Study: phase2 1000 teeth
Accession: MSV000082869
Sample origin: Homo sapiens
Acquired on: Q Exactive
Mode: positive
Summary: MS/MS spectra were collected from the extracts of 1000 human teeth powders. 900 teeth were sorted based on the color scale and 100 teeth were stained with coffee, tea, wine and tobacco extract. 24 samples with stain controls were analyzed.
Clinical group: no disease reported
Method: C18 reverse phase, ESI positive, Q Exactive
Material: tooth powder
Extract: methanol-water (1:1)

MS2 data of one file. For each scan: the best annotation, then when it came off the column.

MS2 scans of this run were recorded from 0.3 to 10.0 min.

{"spectrum_id": 1, "precursor_mz": 272.2572, "charge": "1+", "peak_list": {"254.2471": [100, "C16H32NO+"], "272.2576": [56, "precursor"], "100.0755": [14, "C5H10NO+"], "104.0706": [5, "C4H10NO2+"], "86.0600": [5, "C4H8NO+"], "192.9102": 3}}
C16H34NO2+; most likely C16H33NO2 as [M+H]+. No structure assigned. Retention 4.13 min.
Candidates for C16H33NO2 [M+H]+, with the chance of each: CCCCCCCCCCCCN1CCOC(O)C1 (in silico): 0.11; other: 0.89

{"spectrum_id": 2, "precursor_mz": 480.3432, "charge": "1+", "peak_list": {"480.3438": [100, "precursor"], "104.1067": [95, "C5H14NO+"], "86.0963": [44, "C5H12N+"], "184.0729": [37, "C5H15NO4P+"], "124.9995": [28, "C2H6O4P+"], "181.0257": [20, "C5H10O5P+"], "240.0991": [15, "C8H19NO5P+"], "91.0541": [9, "C7H7+"], "388.1780": 5}}
C24H51NO6P+; most likely C24H50NO6P as [M+H]+. No structure assigned. Retention 5.19 min.

{"spectrum_id": 3, "precursor_mz": 244.1900, "charge": "1+", "peak_list": {"226.1797": [100, "C13H24NO2+"], "180.1743": [27, "C12H22N+"], "163.1478": [11, "C12H19+"], "81.0699": [9, "C6H9+"], "208.1693": [8, "C13H22NO+"], "181.1586": [6, "C12H21O+"], "83.0856": [5, "C6H11+"], "173.1318": [5, "C13H17+"], "198.1843": [5, "C12H24NO+"], "95.0854": [5, "C7H11+"], "121.1008": [5, "C9H13+"], "107.0852": [5, "C8H11+"], "97.1011": 3, "93.0697": 3, "111.0801": 3, "97.0646": 3, "226.1215": 2, "191.1424": 2}}
C13H26NO3+; most likely C13H25NO3 as [M+H]+. No structure assigned. Likely class: Fatty Acyls. Retention 3.41 min.
Candidates for C13H25NO3 [M+H]+, with the chance of each: 13-amino-13-oxotridecanoic acid, NC(=O)CCCCCCCCCCCC(=O)O (in silico): 0.21; other: 0.79

{"spectrum_id": 4, "precursor_mz": 339.1946, "charge": "1+", "peak_list": {"133.0645": [100, "C9H9O+"], "171.1165": [52, "C13H15+"], "145.1009": [27, "C11H13+"], "119.0853": [13, "C9H11+"], "156.0933": [11, "C12H12+•"], "189.1265": [6, "C13H17O+"], "143.0851": [4, "C11H11+"]}}
Composition C22H27O3+; not identified further. Retention 4.65 min.

{"spectrum_id": 5, "precursor_mz": 522.3535, "charge": "1+", "peak_list": {"184.0729": [100, "C5H15NO4P+"], "104.1068": [86, "C5H14NO+"], "522.3553": [23, "precursor"], "86.0965": [21, "C5H12N+"], "504.3427": [9, "C26H51NO6P+"], "124.9994": [8, "C2H6O4P+"]}}
LPC 18:1, C26H52NO7P, [M+H]+; lysophosphatidylcholine by its class-specific fragments. Retention 5.20 min.

{"spectrum_id": 6, "precursor_mz": 281.1370, "charge": "1+", "peak_list": {"135.0800": [100, "C9H11O+"], "107.0853": [54, "C8H11+"], "85.0283": [11, "C4H5O2+"], "83.0491": [11, "C5H7O+"], "111.0437": [10, "C6H7O2+"], "129.0542": [9, "C6H9O3+"], "119.0852": [8, "C9H11+"], "147.0647": [8, "C6H11O4+"], "91.0388": [6, "C3H7O3+"], "81.0334": [5, "C5H5O+"], "99.0438": 3, "91.0539": 2, "105.0696": 2}}
Composition C15H21O5+; not identified further. Retention 4.46 min.
Candidates for C15H22O6 [M+H-H2O]+, with the chance of each: Cc1ccc(C2OC(CO)C(O)C(C(O)CO)O2)cc1C: 0.09; Cc1ccc(C2OCC(O)C(C(O)C(O)CO)O2)c(C)c1: 0.05; other: 0.86

{"spectrum_id": 7, "precursor_mz": 438.2964, "charge": "1+", "peak_list": {"266.2834": [100, "C18H36N+"], "284.2938": [47, "C18H38NO+"], "438.2967": [29, "precursor"], "420.2862": [24, "C21H43NO5P+"], "84.0807": [7, "C5H10N+"], "155.0099": [6, "C3H8O5P+"], "364.2600": [6, "C18H39NO4P+"]}}
LPE O-16:1, C21H44NO6P, [M+H]+ (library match). Retention 5.15 min.

{"spectrum_id": 8, "precursor_mz": 388.3925, "charge": "1+", "peak_list": {"388.3929": [100, "precursor"], "91.0540": [32, "C7H7+"], "296.3299": [23, "C20H42N+"], "347.1266": 1}}
Composition C27H50N+; not identified further. Likely class: Benzene and substituted derivatives. Retention 5.07 min.

{"spectrum_id": 9, "precursor_mz": 195.1010, "charge": "1+", "peak_list": {"195.1013": [100, "precursor"], "167.1063": [50, "C10H15O2+"], "135.0801": [46, "C9H11O+"], "149.0958": [38, "C10H13O+"], "167.0699": [32, "C9H11O3+"], "139.0751": [13, "C8H11O2+"], "177.0905": [10, "C11H13O2+"], "109.9585": 10, "152.0830": [8, "C9H12O2+•"], "119.0853": [8, "C9H11+"], "107.0853": [7, "C8H11+"], "117.0696": [5, "C9H9+"], "154.0623": 5, "91.0541": [5, "C7H7+"], "136.0471": 4, "153.9483": 4, "137.0591": [3, "C8H9O2+"], "89.0595": 3}}
C11H15O3+; most likely C11H14O3 as [M+H]+. No structure assigned. Retention 3.49 min.

{"spectrum_id": 10, "precursor_mz": 271.2255, "charge": "1+", "peak_list": {"271.2260": [100, "precursor"], "95.0853": [79, "C7H11+"], "97.1011": [68, "C7H13+"], "81.0699": [63, "C6H9+"], "109.1009": [58, "C8H13+"], "83.0855": [50, "C6H11+"], "217.1945": [45, "C16H25+"], "111.1166": [41, "C8H15+"], "85.0648": [41, "C5H9O+"], "123.1167": [34, "C9H15+"], "135.1164": [31, "C10H15+"], "147.1170": [31, "C11H15+"], "137.1320": [28, "C10H17+"], "151.1480": [24, "C11H19+"], "121.1009": [23, "C9H13+"], "207.2101": 23, "235.2048": [20, "C16H27O+"], "99.0802": [17, "C6H11O+"]}}
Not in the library, but it fragments like 12-Hydroxy lauric acid (O=C(O)CCCCCCCCCCCO) offset by +54.0470 = +C4H6. (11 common, 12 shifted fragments) Formula C16H30O3, [M+H]+. Treat the relationship as a lead only. Retention 5.13 min.

{"spectrum_id": 11, "precursor_mz": 293.1846, "charge": "1+", "peak_list": {"181.0968": [100, "C9H13N2O2+"], "89.0708": [62, "C3H9N2O+"], "149.0591": [43, "C9H9O2+"], "163.1117": [31, "C11H15O+"], "107.0489": [21, "C7H7O+"], "237.1600": [15, "C13H21N2O2+"], "237.1218": [14, "C12H17N2O3+"], "80.9478": 5, "205.1220": [4, "C13H17O2+"], "246.8533": 3, "84.9602": 3, "138.8993": 3}}
C16H25N2O3+; most likely C16H24N2O3 as [M+H]+. No structure assigned. Likely class: Benzene and substituted derivatives. Retention 4.23 min.
Candidates for C16H24N2O3 [M+H]+, with the chance of each: CCC(=O)NNC(=O)CCc1ccc(O)c(C(C)(C)C)c1 (in silico): 0.19; other: 0.81

{"spectrum_id": 12, "precursor_mz": 746.4791, "charge": "1+", "peak_list": {"185.1277": [100, "C9H17N2O2+"], "284.1950": [82, "C12H24N6O2+•"], "397.2803": [55, "C20H37N4O4+"], "86.0964": [52, "C5H12N+"], "157.1334": [45, "C8H17N2O+"], "213.1588": [27, "C11H21N2O2+"], "227.1747": [25, "C12H23N2O2+"], "239.1743": [23, "C13H23N2O2+"], "468.3194": 20, "298.2109": 9, "326.2422": [8, "C17H32N3O3+"], "253.1902": [8, "C14H25N2O2+"], "199.1806": [7, "C11H23N2O+"], "288.0050": 7, "352.2598": 7, "657.1719": 7, "185.1635": 7, "643.9667": 7}}
C38H64N7O8+; most likely C38H63N7O8 as [M+H]+. No structure assigned. Retention 3.29 min.

{"spectrum_id": 13, "precursor_mz": 228.1951, "charge": "1+", "peak_list": {"95.0853": [100, "C7H11+"], "175.1477": [86, "C13H19+"], "109.1009": [69, "C8H13+"], "81.0698": [46, "C6H9+"], "83.0855": [40, "C6H11+"], "97.1010": [35, "C7H13+"], "193.1582": [32, "C13H21O+"], "133.1008": [29, "C10H13+"], "119.0854": [21, "C9H11+"], "163.9400": 19, "228.1951": [16, "precursor"], "147.1164": [16, "C11H15+"], "151.1482": [16, "C11H19+"], "93.0697": [14, "C7H9+"], "111.0802": [13, "C7H11O+"], "123.1166": [12, "C9H15+"], "149.1320": [11, "C11H17+"], "105.0698": [10, "C8H9+"]}}
Composition C13H26NO2+; not identified further. Likely class: Fatty Acyls. Retention 3.74 min.

{"spectrum_id": 14, "precursor_mz": 355.1060, "charge": "1+", "peak_list": {"305.0692": [100, "C13H13N4O3S+"], "259.1182": [81, "C13H15N4O2+"], "257.1028": [16, "C13H13N4O2+"], "244.0948": [16, "C12H12N4O2+•"], "243.0871": [14, "C12H11N4O2+"], "323.0798": [9, "C13H15N4O4S+"], "200.0817": [7, "C11H10N3O+"], "308.8996": 5, "229.0709": 4, "186.0658": 4, "242.0912": 4, "168.0766": 4, "156.0112": 3, "174.1023": 3}}
C14H19N4O5S+; most likely C14H18N4O5S as [M+H]+. No structure assigned. Retention 3.27 min.

{"spectrum_id": 15, "precursor_mz": 496.3381, "charge": "1+", "peak_list": {"184.0728": [100, "C5H15NO4P+"], "104.1067": [80, "C5H14NO+"], "496.3383": [22, "precursor"], "86.0963": [15, "C5H12N+"], "478.3281": [9, "C24H49NO6P+"], "124.9993": [6, "C2H6O4P+"], "313.2736": 2}}
[M+H]+ of LPC 16:0, C24H50NO7P (rule-based lipid annotation). Retention 5.05 min.

{"spectrum_id": 16, "precursor_mz": 226.1795, "charge": "1+", "peak_list": {"226.1798": [100, "precursor"], "180.1745": [61, "C12H22N+"], "162.0070": 34, "163.1481": [28, "C12H19+"], "83.0853": [22, "C6H11+"], "84.9597": 21, "81.0699": [19, "C6H9+"], "161.9694": 16, "107.0853": [14, "C8H11+"], "121.1013": [13, "C9H13+"], "95.0854": [13, "C7H11+"], "143.9963": 13, "208.1692": [12, "C13H22NO+"], "97.1008": [12, "C7H13+"], "198.1849": [11, "C12H24NO+"], "181.1582": [6, "C12H21O+"], "97.0648": [5, "C6H9O+"], "208.0607": 5}}
Composition C13H24NO2+; not identified further. Retention 3.42 min.

{"spectrum_id": 17, "precursor_mz": 171.1486, "charge": "1+", "peak_list": {"171.1488": [100, "precursor"], "89.0708": [64, "C3H9N2O+"], "88.9524": 26, "83.0855": [13, "C6H11+"], "106.9630": 7, "126.0548": 6, "153.0903": 5, "124.9733": 5, "147.9688": 4, "111.0804": [4, "C7H11O+"], "93.0695": 2, "130.0857": 2, "86.0599": 2, "130.0495": 2, "125.0957": 2, "143.0815": 1, "84.0443": 1, "165.9792": 1}}
C9H19N2O+; most likely C9H18N2O as [M+H]+. No structure assigned. Retention 3.66 min.
Candidates for C9H18N2O [M+H]+, with the chance of each: 2-amino-N-cyclohexylpropanamide, CC(N)C(=O)NC1CCCCC1: 0.14; 1-Cyclohexyl-3-ethylurea, CCNC(=O)NC1CCCCC1: 0.06; other: 0.80

{"spectrum_id": 18, "precursor_mz": 222.0942, "charge": "1+", "peak_list": {"222.0941": [100, "precursor"], "179.0397": [26, "C9H9NOS+•"], "180.0476": [14, "C9H10NOS+"], "189.1143": [9, "C12H15NO+•"], "147.0675": [6, "C9H9NO+•"], "178.1218": [5, "C11H16NO+"], "119.0489": [4, "C8H7O+"], "174.0911": [3, "C11H12NO+"], "157.9735": 3, "135.0432": 1, "146.0599": [1, "C9H8NO+"], "91.0541": [1, "C7H7+"], "163.0387": 1, "207.0715": 1, "139.9626": 1, "153.9790": 1, "204.1017": 1, "198.9767": 1}}
C12H16NOS+; most likely C12H15NOS as [M+H]+. No structure assigned. Retention 3.69 min.

{"spectrum_id": 19, "precursor_mz": 105.0695, "charge": "1+", "peak_list": {"105.0696": [100, "precursor"], "79.0542": [18, "C6H7+"], "103.0539": 12, "95.0491": 1}}
Composition C8H9+; not identified further. Retention 5.13 min.

{"spectrum_id": 20, "precursor_mz": 107.0851, "charge": "1+", "peak_list": {"107.0852": [100, "precursor"], "91.0540": [78, "C7H7+"], "105.0696": 44, "79.0542": [21, "C6H7+"]}}
Composition C8H11+; not identified further. Retention 4.49 min.
Candidates for C8H12O [M+H-H2O]+, with the chance of each: 2,5-dimethylcyclohexa-2,4-dien-1-ol, CC1=CC=C(C)C(O)C1: 0.07; 1,5-dimethylcyclohexa-2,4-dien-1-ol, CC1=CC=CC(C)(O)C1: 0.06; 1,4-dimethylcyclohexa-2,4-dien-1-ol, CC1=CCC(C)(O)C=C1: 0.05; other: 0.82

{"spectrum_id": 21, "precursor_mz": 446.2528, "charge": "1+", "peak_list": {"133.0645": [100, "C9H9O+"], "119.0854": [93, "C9H11+"], "135.0802": [35, "C9H11O+"], "133.1009": [32, "C10H13+"], "354.2190": [21, "C23H30O3+•"], "91.0541": [17, "C7H7+"], "263.1271": [16, "C15H19O4+"], "107.0854": [11, "C8H11+"], "281.1379": [11, "C15H21O5+"], "151.0751": [8, "C9H11O2+"], "131.0699": [8, "C6H11O3+"], "113.0596": [7, "C6H9O2+"], "149.0959": [4, "C10H13O+"], "129.0541": 4, "147.0648": 4, "95.0490": 3, "111.0439": 3, "415.2119": 3}}
C25H36NO6+; most likely C25H32O6 as [M+NH4]+. No structure assigned. Retention 4.69 min.
Candidates for C25H32O6 [M+NH4]+, with the chance of each: Cc1ccc(C2OC3COC(c4ccc(C(C)C)cc4)OC3C(C(O)CO)O2)cc1C: 0.19; Cc1ccc(C2OCC3OC(c4ccc(C(C)C)cc4)OC(C(O)CO)C3O2)cc1C: 0.10; Cc1ccc(C2OC(C(O)CO)C3OC(c4ccc(C)c(C)c4)OC(C)C3O2)cc1C: 0.05; other: 0.66
